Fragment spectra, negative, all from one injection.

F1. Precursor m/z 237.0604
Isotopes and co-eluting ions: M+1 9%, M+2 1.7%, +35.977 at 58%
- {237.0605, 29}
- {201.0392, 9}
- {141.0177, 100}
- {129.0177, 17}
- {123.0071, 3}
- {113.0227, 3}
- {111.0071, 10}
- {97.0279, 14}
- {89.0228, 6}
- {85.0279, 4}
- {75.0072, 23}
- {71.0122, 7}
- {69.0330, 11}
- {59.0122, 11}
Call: The ion is C8H13O8-. Confidence 1.00. It comes off at 406 s. Collision energy 30.
Peaks: 59.0122 = C2H3O2-; 69.0330 = C4H5O-; 71.0122 = C3H3O2-; 75.0072 = C2H3O3-; 89.0228 = C3H5O3-; 97.0279 = C5H5O2-; 111.0071 = C5H3O3-; 129.0177 = C5H5O4-; 141.0177 = C6H5O4-; 201.0392 = C8H9O6-; 237.0605 = C8H13O8- precursor

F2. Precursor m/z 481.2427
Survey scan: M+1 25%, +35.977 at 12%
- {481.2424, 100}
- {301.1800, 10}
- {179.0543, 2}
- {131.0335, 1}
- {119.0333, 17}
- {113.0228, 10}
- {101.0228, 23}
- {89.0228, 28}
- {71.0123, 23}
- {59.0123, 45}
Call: Likely formula C25H38O9 ([M-H]-, ion C25H37O9-). Confidence 0.94. It comes off at 353 s. Collision energy 30.
Possible structures for C25H38O9 [M-H]- (probability): 2-Glucopyranosylatractyligenin, C=C1C2CCC3C4(C)CC(OC5OC(CO)C(O)C(O)C5O)CC(C(=O)O)C4CCC3(C2)C1O, p=0.17; Fraxinuacidoside, CC1=CC(C2=C(C)CCC(OC3OC(CO)C(O)C(O)C3O)C2(C)C)C(C=C(C)C(=O)O)OC1, p=0.11; not listed, p=0.72
Peaks: 59.0123 = C2H3O2-; 71.0123 = C3H3O2-; 89.0228 = C3H5O3-; 101.0228 = C4H5O3-; 113.0228 = C5H5O3-; 119.0333 = C4H7O4-; 301.1800 = C19H25O3-; 481.2424 = C25H37O9- precursor

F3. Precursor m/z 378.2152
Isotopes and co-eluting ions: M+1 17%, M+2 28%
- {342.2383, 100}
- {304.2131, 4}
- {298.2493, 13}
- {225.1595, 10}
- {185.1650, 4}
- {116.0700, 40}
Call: Likely formula C17H33N3O4 ([M+Cl]-, ion C17H33ClN3O4-). Confidence 0.96. It comes off at 355 s. Collision energy 30.
Peaks: 116.0700 = C5H10NO2-; 225.1595 = C12H21N2O2-; 298.2493 = C16H32N3O2-; 342.2383 = C17H32N3O4-

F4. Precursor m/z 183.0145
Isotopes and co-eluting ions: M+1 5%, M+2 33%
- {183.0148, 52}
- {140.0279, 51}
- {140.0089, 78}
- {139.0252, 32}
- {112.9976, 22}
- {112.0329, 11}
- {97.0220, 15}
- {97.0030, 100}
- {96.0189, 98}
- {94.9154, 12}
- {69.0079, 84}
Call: Likely formula C5H4N4O4 ([M-H]-, ion C5H3N4O4-). Confidence 0.99. It comes off at 407 s. Collision energy 30.
Possible structures for C5H4N4O4 [M-H]- (probability): 5-Hydroxyisourate, O=C1N=C(O)C2(O)NC(O)=NC2=N1, p=0.30; 1,3,6,8-Tetraazaspiro[4.4]nonane-2,4,7,9-tetrone, O=C1NC(=O)C2(N1)NC(=O)NC2=O, p=0.16; 1-hydroxy-7,9-dihydro-3H-purine-2,6,8-trione, O=c1[nH]c2[nH]c(=O)n(O)c(=O)c2[nH]1, p=0.09; O=C1NC(=O)C23NC(=O)NC2(N1)O3, p=0.07; 8,8-dihydroxy-3H-purine-2,6-dione, O=c1[nH]c(=O)c2c([nH]1)=NC(O)(O)N=2, p=0.06; not listed, p=0.32
Peaks: 69.0079 = C2HN2O-; 96.0189 = C3H2N3O-; 97.0030 = C3HN2O2-; 112.9976 = C3HN2O3-; 139.0252 = C4H3N4O2-; 140.0089 = C4H2N3O3-; 183.0148 = C5H3N4O4- precursor

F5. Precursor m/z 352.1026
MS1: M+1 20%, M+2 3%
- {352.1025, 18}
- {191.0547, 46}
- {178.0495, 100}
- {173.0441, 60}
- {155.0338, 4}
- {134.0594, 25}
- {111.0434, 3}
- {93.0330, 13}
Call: The ion is C16H18NO8-. Confidence 1.00. It comes off at 416 s. Collision energy 30.
Peaks: 93.0330 = C6H5O-; 134.0594 = C8H8NO-; 155.0338 = C7H7O4-; 173.0441 = C7H9O5-; 178.0495 = C9H8NO3-; 191.0547 = C7H11O6-; 352.1025 = C16H18NO8- precursor

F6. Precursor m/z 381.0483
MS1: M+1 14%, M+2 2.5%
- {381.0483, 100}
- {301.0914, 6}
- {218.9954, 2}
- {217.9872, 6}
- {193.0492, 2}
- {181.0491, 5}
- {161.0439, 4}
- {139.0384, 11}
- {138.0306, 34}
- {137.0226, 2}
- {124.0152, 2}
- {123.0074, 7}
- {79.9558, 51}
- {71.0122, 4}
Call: Likely formula C13H18O11S ([M-H]-, ion C13H17O11S-). Confidence 0.99. It comes off at 415 s. Collision energy 30.
Possible structures for C13H18O11S [M-H]- (probability): COc1cc(OC2OC(CO)C(O)C(O)C2O)ccc1OS(=O)(=O)O (in silico), p=0.13; not listed, p=0.87
Peaks: 71.0122 = C3H3O2-; 139.0384 = C7H7O3-; 161.0439 = C6H9O5-; 181.0491 = C9H9O4-; 301.0914 = C13H17O8-; 381.0483 = C13H17O11S- precursor

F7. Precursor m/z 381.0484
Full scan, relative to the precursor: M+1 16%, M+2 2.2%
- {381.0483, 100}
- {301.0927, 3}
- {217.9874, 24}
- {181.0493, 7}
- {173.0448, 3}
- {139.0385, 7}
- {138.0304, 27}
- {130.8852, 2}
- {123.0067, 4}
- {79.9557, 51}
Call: Likely formula C13H18O11S ([M-H]-, ion C13H17O11S-). Confidence 0.97. It comes off at 394 s. Collision energy 30.
Possible structures for C13H18O11S [M-H]- (probability): COc1cc(OC2OC(CO)C(O)C(O)C2O)ccc1OS(=O)(=O)O (in silico), p=0.13; not listed, p=0.87
Peaks: 139.0385 = C7H7O3-; 173.0448 = C7H9O5-; 181.0493 = C9H9O4-; 381.0483 = C13H17O11S- precursor

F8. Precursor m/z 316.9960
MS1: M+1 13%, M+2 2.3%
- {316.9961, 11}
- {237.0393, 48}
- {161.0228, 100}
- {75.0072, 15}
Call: Likely formula C11H10O9S ([M-H]-, ion C11H9O9S-). Confidence 1.00. It comes off at 352 s. Collision energy 30.
Possible structures for C11H10O9S [M-H]- (probability): O=C(O)COC(=O)C=Cc1ccc(O)c(OS(=O)(=O)O)c1 (in silico), p=0.06; O=C(O)COC(=O)C=Cc1ccc(OS(=O)(=O)O)c(O)c1 (in silico), p=0.05; not listed, p=0.89
Peaks: 75.0072 = C2H3O3-; 161.0228 = C9H5O3-; 237.0393 = C11H9O6-; 316.9961 = C11H9O9S- precursor

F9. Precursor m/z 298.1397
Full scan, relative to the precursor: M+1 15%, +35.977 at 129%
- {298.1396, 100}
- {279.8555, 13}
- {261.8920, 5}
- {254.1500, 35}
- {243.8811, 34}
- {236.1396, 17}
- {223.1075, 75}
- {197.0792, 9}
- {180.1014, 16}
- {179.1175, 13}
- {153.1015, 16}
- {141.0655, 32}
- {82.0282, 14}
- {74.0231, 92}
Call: Likely formula C13H21N3O5 ([M-H]-, ion C13H20N3O5-). Confidence 0.99. It comes off at 415 s. Collision energy 30.
Possible structures for C13H21N3O5 [M-H]- (probability): CCC(C)C(NC(=O)C1CCC(=O)N1)C(=O)NCC(=O)O (in silico), p=0.13; not listed, p=0.87
Peaks: 74.0231 = C2H4NO2-; 82.0282 = C4H4NO-; 141.0655 = C6H9N2O2-; 153.1015 = C8H13N2O-; 179.1175 = C10H15N2O-; 180.1014 = C10H14NO2-; 197.0792 = C10H13O4-; 223.1075 = C11H15N2O3-; 236.1396 = C12H18N3O2-; 254.1500 = C12H20N3O3-; 298.1396 = C13H20N3O5- precursor

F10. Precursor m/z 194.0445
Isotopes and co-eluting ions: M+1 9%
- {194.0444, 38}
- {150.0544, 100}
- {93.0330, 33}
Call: Likely formula C9H9NO4 ([M-H]-, ion C9H8NO4-). Confidence 0.95. It comes off at 345 s. Collision energy 30.
Possible structures for C9H9NO4 [M-H]- (probability): Salicyluric acid, O=C(O)CNC(=O)c1ccccc1O, p=0.27; m-Hydroxyhippuric acid, O=C(O)CNC(=O)c1cccc(O)c1, p=0.03; not listed, p=0.70
Peaks: 93.0330 = C6H5O-; 150.0544 = C8H8NO2-; 194.0444 = C9H8NO4- precursor

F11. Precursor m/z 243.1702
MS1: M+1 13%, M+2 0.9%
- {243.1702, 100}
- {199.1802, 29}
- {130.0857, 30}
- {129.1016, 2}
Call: The ion is C12H23N2O3-. Confidence 1.00. It comes off at 373 s. Collision energy 30.
Peaks: 129.1016 = C6H13N2O-; 130.0857 = C6H12NO2-; 199.1802 = C11H23N2O-; 243.1702 = C12H23N2O3- precursor

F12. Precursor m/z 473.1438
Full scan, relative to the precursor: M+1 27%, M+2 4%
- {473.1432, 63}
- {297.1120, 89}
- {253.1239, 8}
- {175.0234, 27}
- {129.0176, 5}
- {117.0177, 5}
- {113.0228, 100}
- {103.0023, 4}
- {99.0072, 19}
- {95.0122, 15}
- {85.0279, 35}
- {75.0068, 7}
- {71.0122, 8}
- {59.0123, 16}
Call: The ion is C24H25O10-. Confidence 0.99. It comes off at 366 s. Collision energy 30.
Peaks: 59.0123 = C2H3O2-; 71.0122 = C3H3O2-; 75.0068 = C2H3O3-; 85.0279 = C4H5O2-; 95.0122 = C5H3O2-; 99.0072 = C4H3O3-; 103.0023 = C3H3O4-; 113.0228 = C5H5O3-; 117.0177 = C4H5O4-; 129.0176 = C5H5O4-; 175.0234 = C6H7O6-; 297.1120 = C18H17O4-; 473.1432 = C24H25O10- precursor

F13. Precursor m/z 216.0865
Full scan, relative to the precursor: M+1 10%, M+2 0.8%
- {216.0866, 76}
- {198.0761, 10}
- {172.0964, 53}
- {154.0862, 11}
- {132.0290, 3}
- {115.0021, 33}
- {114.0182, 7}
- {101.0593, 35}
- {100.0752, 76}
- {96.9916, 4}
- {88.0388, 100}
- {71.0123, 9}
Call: The ion is C9H14NO5-. Confidence 1.00. It comes off at 384 s. Collision energy 30.
Peaks: 71.0123 = C3H3O2-; 88.0388 = C3H6NO2-; 96.9916 = C4HO3-; 100.0752 = C5H10NO-; 101.0593 = C5H9O2-; 114.0182 = C4H4NO3-; 115.0021 = C4H3O4-; 154.0862 = C8H12NO2-; 172.0964 = C8H14NO3-; 198.0761 = C9H12NO4-; 216.0866 = C9H14NO5- precursor

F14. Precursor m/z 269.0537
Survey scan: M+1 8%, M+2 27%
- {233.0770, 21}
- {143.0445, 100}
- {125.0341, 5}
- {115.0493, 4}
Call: Likely formula C8H14N2O6 ([M+Cl]-, ion C8H14ClN2O6-). Confidence 0.95. It comes off at 421 s. Collision energy 30.
Possible structures for C8H14N2O6 [M+Cl]- (probability): O=CNCC(=O)NC1OC(CO)C(O)C1O, p=0.25; O=CNCC(=O)NC1OCC(O)C(O)C1O (in silico), p=0.10; NC(=O)CN(C=O)C1OC(CO)C(O)C1O, p=0.06; not listed, p=0.59
Peaks: 125.0341 = C5H5N2O2-; 143.0445 = C5H7N2O3-; 233.0770 = C8H13N2O6-

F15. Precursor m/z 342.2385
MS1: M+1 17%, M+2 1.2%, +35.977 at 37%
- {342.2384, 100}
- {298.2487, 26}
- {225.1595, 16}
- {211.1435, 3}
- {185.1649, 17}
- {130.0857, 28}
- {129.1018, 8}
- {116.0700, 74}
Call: Likely formula C17H33N3O4 ([M-H]-, ion C17H32N3O4-). Confidence 0.99. It comes off at 357 s. Collision energy 30.
Peaks: 116.0700 = C5H10NO2-; 129.1018 = C6H13N2O-; 130.0857 = C6H12NO2-; 185.1649 = C10H21N2O-; 225.1595 = C12H21N2O2-; 298.2487 = C16H32N3O2-; 342.2384 = C17H32N3O4- precursor

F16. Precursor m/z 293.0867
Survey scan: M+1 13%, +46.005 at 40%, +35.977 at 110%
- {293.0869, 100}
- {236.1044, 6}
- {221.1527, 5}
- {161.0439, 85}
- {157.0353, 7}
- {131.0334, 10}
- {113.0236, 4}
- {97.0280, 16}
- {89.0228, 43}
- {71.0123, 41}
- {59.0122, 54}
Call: Likely formula C11H18O9 ([M-H]-, ion C11H17O9-). Confidence 0.95. It comes off at 349 s. Collision energy 30.
Peaks: 59.0122 = C2H3O2-; 71.0123 = C3H3O2-; 89.0228 = C3H5O3-; 97.0280 = C5H5O2-; 113.0236 = C5H5O3-; 131.0334 = C5H7O4-; 161.0439 = C6H9O5-; 293.0869 = C11H17O9- precursor

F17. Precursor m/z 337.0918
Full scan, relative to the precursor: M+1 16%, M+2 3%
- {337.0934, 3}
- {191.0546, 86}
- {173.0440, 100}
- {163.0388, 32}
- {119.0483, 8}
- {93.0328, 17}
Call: C16H18O8, seen as [M-H]-. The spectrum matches 4-P-Coumaroylquinic acid, O=C(C=Cc1ccc(O)cc1)OC1C(O)CC(O)(C(=O)O)CC1O (MSI level 2). The isomer 1,3,4-trihydroxy-5-[(E)-3-(4-hydroxyphenyl)prop-2-enoyl]oxycyclohexane-1-carboxylic acid (O=C(C=Cc1ccc(O)cc1)OC1CC(O)(C(=O)O)CC(O)C1O) fits about as well. It comes off at 395 s. Collision energy 30.
Peaks: 93.0328 = C6H5O-; 119.0483 = C8H7O-; 163.0388 = C9H7O3-; 173.0440 = C7H9O5-; 191.0546 = C7H11O6-

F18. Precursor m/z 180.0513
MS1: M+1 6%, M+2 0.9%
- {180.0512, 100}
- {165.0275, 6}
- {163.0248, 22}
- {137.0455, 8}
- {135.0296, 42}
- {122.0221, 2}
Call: Likely formula C6H7N5O2 ([M-H]-, ion C6H6N5O2-). Confidence 1.00. It comes off at 367 s. Collision energy 30.
Possible structures for C6H7N5O2 [M-H]- (probability): 2-imino-7-methyl-3H-purine-6,8-diol, Cn1c(=O)[nH]c2[nH]c(N)nc(=O)c21, p=0.22; 2-amino-9-methyl-1,7-dihydropurine-6,8-dione, Cn1c(=O)[nH]c2c(=O)[nH]c(N)nc21, p=0.19; 2-amino-3-methyl-7,9-dihydropurine-6,8-dione, Cn1c(N)nc(=O)c2[nH]c(=O)[nH]c21, p=0.08; Cn1c(=O)[nH]c2c(N)[nH]c(=O)nc21, p=0.08; 2-amino-4a,5,7,8-tetrahydropteridine-4,6-dione, NC1=NC(=O)C2NC(=O)CNC2=N1, p=0.04; not listed, p=0.39
Peaks: 135.0296 = C5H3N4O-; 137.0455 = C5H5N4O-; 180.0512 = C6H6N5O2- precursor

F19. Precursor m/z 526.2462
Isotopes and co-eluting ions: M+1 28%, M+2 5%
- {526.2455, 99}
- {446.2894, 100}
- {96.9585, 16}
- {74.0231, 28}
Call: Likely formula C26H41NO8S ([M-H]-, ion C26H40NO8S-). Confidence 0.95. It comes off at 362 s. Collision energy 30.
Possible structures for C26H41NO8S [M-H]- (probability): CC(CCC(=O)NCC(=O)O)C1CCC2C3C(=O)CC4CC(OS(=O)(=O)O)CCC4(C)C3CCC12C (in silico), p=0.11; not listed, p=0.89
Peaks: 74.0231 = C2H4NO2-; 96.9585 = HO4S-; 446.2894 = C26H40NO5-; 526.2455 = C26H40NO8S- precursor

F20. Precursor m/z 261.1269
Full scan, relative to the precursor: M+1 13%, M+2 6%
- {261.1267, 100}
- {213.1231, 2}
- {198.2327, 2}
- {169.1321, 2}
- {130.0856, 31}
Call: Likely formula C11H22N2O3S ([M-H]-, ion C11H21N2O3S-). Confidence 1.00. It comes off at 387 s. Collision energy 30.
Possible structures for C11H22N2O3S [M-H]- (probability): methionylisoleucine, CCC(C)C(NC(=O)C(N)CCSC)C(=O)O, p=0.08; Met-Leu, CSCCC(N)C(=O)NC(CC(C)C)C(=O)O, p=0.06; not listed, p=0.86
Peaks: 130.0856 = C6H12NO2-; 169.1321 = C9H17N2O-; 213.1231 = C10H17N2O3-; 261.1267 = C11H21N2O3S- precursor

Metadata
Instrument: Thermo Q Exactive Plus Orbitrap
Run details: run type: pooled QC; method: HILIC, negative mode; material: Jejunum
Study: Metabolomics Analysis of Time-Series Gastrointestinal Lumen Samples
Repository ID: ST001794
